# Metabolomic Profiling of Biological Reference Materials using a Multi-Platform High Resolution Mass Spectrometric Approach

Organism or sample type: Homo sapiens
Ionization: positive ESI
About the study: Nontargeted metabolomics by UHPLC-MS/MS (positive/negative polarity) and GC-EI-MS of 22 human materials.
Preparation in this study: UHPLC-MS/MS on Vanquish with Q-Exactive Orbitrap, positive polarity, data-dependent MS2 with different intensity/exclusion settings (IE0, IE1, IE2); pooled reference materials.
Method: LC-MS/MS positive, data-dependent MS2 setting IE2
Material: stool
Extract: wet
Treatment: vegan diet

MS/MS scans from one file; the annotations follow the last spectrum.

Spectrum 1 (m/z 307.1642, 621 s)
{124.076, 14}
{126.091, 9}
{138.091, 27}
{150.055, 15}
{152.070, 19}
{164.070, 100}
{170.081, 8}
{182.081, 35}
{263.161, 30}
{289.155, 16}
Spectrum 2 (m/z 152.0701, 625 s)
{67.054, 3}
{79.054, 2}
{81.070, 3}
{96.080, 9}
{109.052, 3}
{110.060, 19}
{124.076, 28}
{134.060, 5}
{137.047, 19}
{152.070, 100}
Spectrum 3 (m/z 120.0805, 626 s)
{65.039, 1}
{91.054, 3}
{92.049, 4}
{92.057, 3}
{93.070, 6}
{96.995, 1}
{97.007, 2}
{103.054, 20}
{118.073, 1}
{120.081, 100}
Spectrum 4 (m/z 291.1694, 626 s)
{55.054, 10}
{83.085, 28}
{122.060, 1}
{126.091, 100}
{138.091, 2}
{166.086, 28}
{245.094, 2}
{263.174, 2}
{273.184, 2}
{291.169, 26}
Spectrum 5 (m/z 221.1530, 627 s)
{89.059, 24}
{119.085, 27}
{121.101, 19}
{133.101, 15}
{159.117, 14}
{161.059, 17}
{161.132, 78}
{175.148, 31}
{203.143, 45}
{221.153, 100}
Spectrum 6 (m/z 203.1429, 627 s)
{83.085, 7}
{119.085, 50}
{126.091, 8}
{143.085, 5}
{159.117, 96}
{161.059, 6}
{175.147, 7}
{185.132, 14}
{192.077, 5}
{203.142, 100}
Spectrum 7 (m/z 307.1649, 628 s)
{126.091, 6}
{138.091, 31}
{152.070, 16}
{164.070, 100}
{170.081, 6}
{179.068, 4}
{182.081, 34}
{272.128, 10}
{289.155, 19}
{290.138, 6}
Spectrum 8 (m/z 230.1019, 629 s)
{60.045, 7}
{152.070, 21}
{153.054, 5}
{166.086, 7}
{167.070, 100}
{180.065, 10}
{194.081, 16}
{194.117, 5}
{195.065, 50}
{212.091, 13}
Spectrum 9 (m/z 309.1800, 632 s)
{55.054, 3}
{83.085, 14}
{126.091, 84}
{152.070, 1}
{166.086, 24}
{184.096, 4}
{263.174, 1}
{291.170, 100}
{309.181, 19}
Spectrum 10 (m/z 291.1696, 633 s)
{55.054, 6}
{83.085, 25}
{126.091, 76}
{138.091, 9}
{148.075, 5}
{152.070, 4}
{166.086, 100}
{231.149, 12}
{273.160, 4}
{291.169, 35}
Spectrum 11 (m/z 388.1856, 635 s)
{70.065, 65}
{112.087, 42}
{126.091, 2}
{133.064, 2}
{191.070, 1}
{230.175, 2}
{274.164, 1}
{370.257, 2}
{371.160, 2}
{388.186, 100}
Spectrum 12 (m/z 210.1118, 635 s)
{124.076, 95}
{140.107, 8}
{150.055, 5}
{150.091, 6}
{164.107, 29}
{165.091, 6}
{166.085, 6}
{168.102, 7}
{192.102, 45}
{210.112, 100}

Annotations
1 (307.1642): The ion is C16H23N2O4+.
Peaks: m/z 124.076 C7H10NO+ (C9H13NO3 lost); m/z 126.091 C7H12NO+ (C9H11NO3 lost); m/z 138.091 C8H12NO+ (C8H11NO3 lost); m/z 150.055 C8H8NO2+ (C8H15NO2 lost); m/z 152.070 C8H10NO2+ (C8H13NO2 lost); m/z 164.070 C9H10NO2+ (C7H13NO2 lost); m/z 170.081 C8H12NO3+ (C8H11NO lost); m/z 182.081 C9H12NO3+ (C7H11NO lost); m/z 289.155 C16H21N2O3+ (H2O lost)
2 (152.0701): The ion is C8H10NO2+. Co-elutes with 7, which gives this ion as a fragment: possibly formed in the source.
Peaks: m/z 67.054 C5H7+ (C3H3NO2 lost); m/z 79.054 C6H7+ (C2H3NO2 lost); m/z 81.070 C6H9+ (C2HNO2 lost); m/z 96.080 C6H10N+ (C2O2 lost); m/z 109.052 C6H7NO+•; m/z 110.060 C6H8NO+ (C2H2O lost); m/z 124.076 C7H10NO+ (CO lost); m/z 134.060 C8H8NO+ (H2O lost); m/z 137.047 C7H7NO2+•; m/z 152.070 precursor
3 (120.0805): The ion is C8H10N+. Possibly formed in the source.
Peaks: m/z 65.039 C5H5+ (C3H5N lost); m/z 91.054 C7H7+ (CH3N lost); m/z 92.049 C6H6N+ (C2H4 lost); m/z 93.070 C7H9+ (HCN lost); m/z 103.054 C8H7+ (NH3 lost); m/z 120.081 precursor
4 (291.1694): Tentative composition C16H23N2O3+.
Peaks: m/z 55.054 C4H7+; m/z 83.085 C6H11+; m/z 126.091 C7H12NO+ (C9H11NO2 lost); m/z 166.086 C9H12NO2+ (C7H11NO lost); m/z 291.169 precursor
5 (221.1530): C14H21O2+; most likely C14H20O2 as [M+H]+. No structure assigned.
Peaks: m/z 119.085 C9H11+ (C5H10O2 lost); m/z 121.101 C9H13+ (C5H8O2 lost); m/z 133.101 C10H13+ (C4H8O2 lost); m/z 159.117 C12H15+ (C2H6O2 lost); m/z 161.132 C12H17+ (C2H4O2 lost); m/z 175.148 C13H19+ (CH2O2 lost); m/z 203.143 C14H19O+ (H2O lost); m/z 221.153 precursor
6 (203.1429): The ion is C14H19O+.
Peaks: m/z 83.085 C6H11+ (C8H8O lost); m/z 119.085 C9H11+ (C5H8O lost); m/z 143.085 C11H11+ (C3H8O lost); m/z 159.117 C12H15+ (C2H4O lost); m/z 185.132 C14H17+ (H2O lost); m/z 203.142 precursor
7 (307.1649): The ion is C16H23N2O4+.
Peaks: m/z 126.091 C7H12NO+ (C9H11NO3 lost); m/z 138.091 C8H12NO+ (C8H11NO3 lost); m/z 152.070 C8H10NO2+ (C8H13NO2 lost); m/z 164.070 C9H10NO2+ (C7H13NO2 lost); m/z 170.081 C8H12NO3+ (C8H11NO lost); m/z 182.081 C9H12NO3+ (C7H11NO lost); m/z 272.128 C16H18NO3+ (H2O + NH3 lost); m/z 290.138 C16H20NO4+ (NH3 lost)
8 (230.1019): The ion is C10H16NO5+.
Peaks: m/z 60.045 C2H6NO+ (C8H10O4 lost); m/z 152.070 C8H10NO2+ (C2H6O3 lost); m/z 153.054 C8H9O3+ (C2H7NO2 lost); m/z 166.086 C9H12NO2+ (CH2O2 + H2O lost); m/z 167.070 C9H11O3+ (CH5NO2 lost); m/z 180.065 C9H10NO3+ (CH6O2 lost); m/z 194.081 C10H12NO3+ (2 H2O lost); m/z 195.065 C10H11O4+ (H2O + NH3 lost); m/z 212.091 C10H14NO4+ (H2O lost)
9 (309.1800): Tentative composition C16H25N2O4+. Another ion of the same compound would help confirm this.
Peaks: m/z 83.085 C6H11+; m/z 126.091 C7H12NO+ (C9H13NO3 lost); m/z 166.086 C9H12NO2+ (C7H13NO2 lost); m/z 291.170 C16H23N2O3+ (H2O lost); m/z 309.181 precursor
10 (291.1696): Tentative composition C16H23N2O3+.
Peaks: m/z 55.054 C4H7+; m/z 83.085 C6H11+; m/z 126.091 C7H12NO+ (C9H11NO2 lost); m/z 138.091 C8H12NO+ (C8H11NO2 lost); m/z 148.075 C9H10NO+ (C7H13NO2 lost); m/z 166.086 C9H12NO2+ (C7H11NO lost); m/z 231.149 C14H19N2O+ (C2H4O2 lost); m/z 273.160 C16H21N2O2+ (H2O lost); m/z 291.169 precursor
11 (388.1856): Ion C20H26N3O5+; neutral C20H25N3O5, RDBE 10; structure open.
Peaks: m/z 70.065 C4H8N+; m/z 112.087 C5H10N3+; m/z 388.186 precursor
12 (210.1118): The ion is C11H16NO3+.
Peaks: m/z 124.076 C7H10NO+ (C4H6O2 lost); m/z 140.107 C8H14NO+ (C3H2O2 lost); m/z 150.055 C8H8NO2+ (C3H8O lost); m/z 150.091 C9H12NO+ (C2H4O2 lost); m/z 164.107 C10H14NO+ (CH2O2 lost); m/z 165.091 C10H13O2+ (CH3NO lost); m/z 166.085 C9H12NO2+ (C2H4O lost); m/z 168.102 C9H14NO2+ (C2H2O lost); m/z 192.102 C11H14NO2+ (H2O lost); m/z 210.112 precursor
